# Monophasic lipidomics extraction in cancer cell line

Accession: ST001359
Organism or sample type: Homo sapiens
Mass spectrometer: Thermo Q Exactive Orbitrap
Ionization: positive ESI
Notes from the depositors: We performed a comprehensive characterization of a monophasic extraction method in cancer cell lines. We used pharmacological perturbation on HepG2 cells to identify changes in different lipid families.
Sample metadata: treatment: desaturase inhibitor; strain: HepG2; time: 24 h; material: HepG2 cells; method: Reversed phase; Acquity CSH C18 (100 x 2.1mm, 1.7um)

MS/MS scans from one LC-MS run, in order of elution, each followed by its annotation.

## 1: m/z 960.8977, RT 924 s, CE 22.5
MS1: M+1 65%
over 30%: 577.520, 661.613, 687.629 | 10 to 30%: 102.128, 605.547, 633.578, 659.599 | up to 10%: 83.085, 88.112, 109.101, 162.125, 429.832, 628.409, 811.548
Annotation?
Main product ions: 687.629 C45H83O4+, 661.613 C43H81O4+, 577.520 C37H69O4+. Ion formula C61H118NO6+; adduct and structure open. Likely class: Glycerolipids.

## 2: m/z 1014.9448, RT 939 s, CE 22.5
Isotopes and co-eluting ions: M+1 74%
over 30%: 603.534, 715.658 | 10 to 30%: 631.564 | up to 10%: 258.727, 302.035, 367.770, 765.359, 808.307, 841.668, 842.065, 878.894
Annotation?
Level 3: TG 62:3 | C65H120O6 | [M+NH4]+.

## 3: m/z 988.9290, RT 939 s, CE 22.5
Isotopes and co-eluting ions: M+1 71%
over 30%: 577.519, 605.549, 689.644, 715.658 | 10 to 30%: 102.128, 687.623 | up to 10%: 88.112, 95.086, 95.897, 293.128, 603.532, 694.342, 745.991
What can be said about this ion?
Peaks explained: 715.658 C47H87O4+, 689.644 C45H85O4+, 605.549 C39H73O4+, 577.519 C37H69O4+. Ion formula C63H122NO6+; adduct and structure open. Likely class: Glycerolipids.

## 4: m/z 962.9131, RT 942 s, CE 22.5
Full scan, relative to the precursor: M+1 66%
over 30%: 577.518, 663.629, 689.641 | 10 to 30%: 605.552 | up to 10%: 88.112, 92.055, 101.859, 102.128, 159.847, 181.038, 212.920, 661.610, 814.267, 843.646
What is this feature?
Lipid: TG 58:1 (C61H116O6, [M+NH4]+).

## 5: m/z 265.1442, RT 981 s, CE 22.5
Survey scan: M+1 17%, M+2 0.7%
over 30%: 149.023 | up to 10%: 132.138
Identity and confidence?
Ion C15H21O4+, likely [M+H]+ of C15H20O4; structure open. Likely class: Benzene and substituted derivatives.
Structure candidates for C15H20O4 [M+H]+, most likely first: CCCCOC(=O)c1ccccc1C(=O)OCCC, p=0.10; none of these, p=0.90

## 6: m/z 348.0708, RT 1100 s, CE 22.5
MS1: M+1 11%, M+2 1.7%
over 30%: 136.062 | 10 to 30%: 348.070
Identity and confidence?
Ion formula C10H15N5O7P+; adduct and structure open.
Structure candidates for C10H14N5O7P [M+H]+, most likely first: adenosine 5'-monophosphate, Nc1ncnc2c1ncn2C1OC(COP(=O)(O)O)C(O)C1O, p=0.38; Nc1ncnc2c1cnn2C1OC(COP(=O)(O)O)C(O)C1O, p=0.06; 2'-Adenylic acid, Nc1ncnc2c1ncn2C1OC(CO)C(O)C1OP(=O)(O)O, p=0.06; 3'-AMP, Nc1ncnc2c1ncn2C1OC(CO)C(OP(=O)(O)O)C1O, p=0.04; none of these, p=0.46
